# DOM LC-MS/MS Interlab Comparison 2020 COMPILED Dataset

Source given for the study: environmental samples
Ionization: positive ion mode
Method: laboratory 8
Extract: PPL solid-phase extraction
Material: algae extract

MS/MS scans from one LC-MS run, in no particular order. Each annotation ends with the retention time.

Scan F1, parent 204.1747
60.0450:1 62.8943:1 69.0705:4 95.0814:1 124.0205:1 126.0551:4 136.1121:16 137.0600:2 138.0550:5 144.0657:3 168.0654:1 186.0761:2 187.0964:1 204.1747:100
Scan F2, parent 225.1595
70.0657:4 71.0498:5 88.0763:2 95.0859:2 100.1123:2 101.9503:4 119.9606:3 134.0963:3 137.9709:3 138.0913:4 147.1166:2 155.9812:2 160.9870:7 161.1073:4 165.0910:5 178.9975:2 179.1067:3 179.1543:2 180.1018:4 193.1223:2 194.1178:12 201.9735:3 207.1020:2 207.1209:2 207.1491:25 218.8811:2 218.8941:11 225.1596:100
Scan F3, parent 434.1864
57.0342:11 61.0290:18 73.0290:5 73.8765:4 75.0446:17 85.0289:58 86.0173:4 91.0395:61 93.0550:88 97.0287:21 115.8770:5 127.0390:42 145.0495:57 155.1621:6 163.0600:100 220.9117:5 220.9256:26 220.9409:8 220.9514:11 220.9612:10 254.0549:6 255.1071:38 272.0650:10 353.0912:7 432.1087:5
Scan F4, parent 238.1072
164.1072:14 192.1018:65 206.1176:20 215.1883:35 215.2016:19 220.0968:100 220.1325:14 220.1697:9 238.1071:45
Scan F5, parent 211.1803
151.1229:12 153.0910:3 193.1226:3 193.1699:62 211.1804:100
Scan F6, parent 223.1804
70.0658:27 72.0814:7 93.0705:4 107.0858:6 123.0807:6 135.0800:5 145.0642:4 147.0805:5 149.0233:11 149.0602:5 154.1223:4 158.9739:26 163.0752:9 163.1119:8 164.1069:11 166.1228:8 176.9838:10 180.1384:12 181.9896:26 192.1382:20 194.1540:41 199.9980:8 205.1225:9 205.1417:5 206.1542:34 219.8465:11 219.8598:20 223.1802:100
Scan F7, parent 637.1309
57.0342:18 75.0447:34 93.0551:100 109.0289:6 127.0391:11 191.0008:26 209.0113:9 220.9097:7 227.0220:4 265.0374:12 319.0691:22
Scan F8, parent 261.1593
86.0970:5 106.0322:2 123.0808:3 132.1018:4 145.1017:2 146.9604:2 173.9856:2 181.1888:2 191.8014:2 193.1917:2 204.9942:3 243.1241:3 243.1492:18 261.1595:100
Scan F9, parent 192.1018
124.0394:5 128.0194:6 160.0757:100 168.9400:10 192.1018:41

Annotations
F1 (204.1747): Ion formula C14H22N+; adduct and structure open. (p = 0.95). RT 4.0 min.
Peak assignments: 204.1747 C14H22N+ (precursor) | 136.1121 C9H14N+ | 69.0705 C5H9+
F2 (225.1595): Ion formula C12H21N2O2+; adduct and structure open. RT 2.5 min.
Peak assignments: 225.1596 C12H21N2O2+ (precursor) | 207.1491 C12H19N2O+ | 194.1178 C11H16NO2+ | 180.1018 C10H14NO2+ | 179.1543 C11H19N2+ | 179.1067 C11H15O2+ | 165.0910 C10H13O2+ | 161.1073 C10H13N2+ | 147.1166 C11H15+ | 138.0913 C8H12NO+ | 134.0963 C9H12N+ | 100.1123 C6H14N+ | 95.0859 C7H11+ | 88.0763 C4H10NO+ | 71.0498 C4H7O+ | 70.0657 C4H8N+
F3 (434.1864): C15H32NO13+; most likely C15H28O13 as [M+NH4]+. No structure assigned. RT 0.9 min.
Peak assignments: 255.1071 C9H19O8+ | 220.9409 CHO13+ | 163.0600 C6H11O5+ | 145.0495 C6H9O4+ | 127.0390 C6H7O3+ | 97.0287 C5H5O2+ | 93.0550 C3H9O3+ | 91.0395 C3H7O3+ | 85.0289 C4H5O2+ | 75.0446 C3H7O2+ | 73.0290 C3H5O2+ | 61.0290 C2H5O2+ | 57.0342 C3H5O+
Candidates for C15H28O13 [M+NH4]+, with the chance of each: OCC(O)COC1OC(COC2OC(CO)C(O)C(O)C2O)C(O)C(O)C1O 9% | OCC1OC(OCC(O)COC2OC(CO)C(O)C(O)C2O)C(O)C(O)C1O 5% | 2-(D-glucopyranosyloxy)-3-hydroxypropyl D-galactopyranoside, OCC(COC1OC(CO)C(O)C(O)C1O)OC1OC(CO)C(O)C(O)C1O 4% | none of these 82%
F4 (238.1072): C12H16NO4+; most likely C12H15NO4 as [M+H]+. No structure assigned. (p = 0.95). RT 3.1 min.
Peak assignments: 238.1071 C12H16NO4+ (precursor) | 220.0968 C12H14NO3+ | 192.1018 C11H14NO2+ | 164.1072 C10H14NO+
F5 (211.1803): C12H23N2O+; most likely C12H22N2O as [M+H]+. No structure assigned. (p = 0.84). RT 2.8 min.
Peak assignments: 211.1804 C12H23N2O+ (precursor) | 193.1699 C12H21N2+ | 151.1229 C9H15N2+
F6 (223.1804): C13H23N2O+; most likely C13H22N2O as [M+H]+. No structure assigned. (p = 0.93). RT 2.8 min.
Peak assignments: 223.1802 C13H23N2O+ (precursor) | 206.1542 C13H20NO+ | 194.1540 C12H20NO+ | 192.1382 C12H18NO+ | 180.1384 C11H18NO+ | 166.1228 C10H16NO+ | 164.1069 C10H14NO+ | 163.1119 C11H15O+ | 154.1223 C9H16NO+ | 135.0800 C9H11O+ | 123.0807 C8H11O+ | 107.0858 C8H11+ | 93.0705 C7H9+ | 72.0814 C4H10N+ | 70.0658 C4H8N+
F7 (637.1309): Ion formula C18H37O20S2+; adduct and structure open. RT 1.9 min.
Peak assignments: 319.0691 C9H19O10S+ | 265.0374 C9H13O7S+ | 227.0220 C6H11O7S+ | 209.0113 C6H9O6S+ | 191.0008 C6H7O5S+ | 127.0391 C6H7O3+ | 109.0289 C6H5O2+ | 93.0551 C3H9O3+ | 75.0447 C3H7O2+ | 57.0342 C3H5O+
Candidates for C9H18O10S [2M+H]+, with the chance of each: O=S(=O)(O)CC1OC(OCC(O)CO)C(O)C(O)C1O 30% | O=S(=O)(O)CC1OC(OC(CO)CO)C(O)C(O)C1O 13% | none of these 57%
F8 (261.1593): Ion formula C15H21N2O2+; adduct and structure open. RT 3.4 min.
Peak assignments: 261.1595 C15H21N2O2+ (precursor) | 243.1492 C15H19N2O+ | 145.1017 C11H13+ | 132.1018 C6H14NO2+ | 123.0808 C8H11O+ | 86.0970 C5H12N+
F9 (192.1018): Ion formula C11H14NO2+; adduct and structure open. RT 2.2 min.
Peak assignments: 192.1018 C11H14NO2+ (precursor) | 160.0757 C10H10NO+ | 124.0394 C6H6NO2+
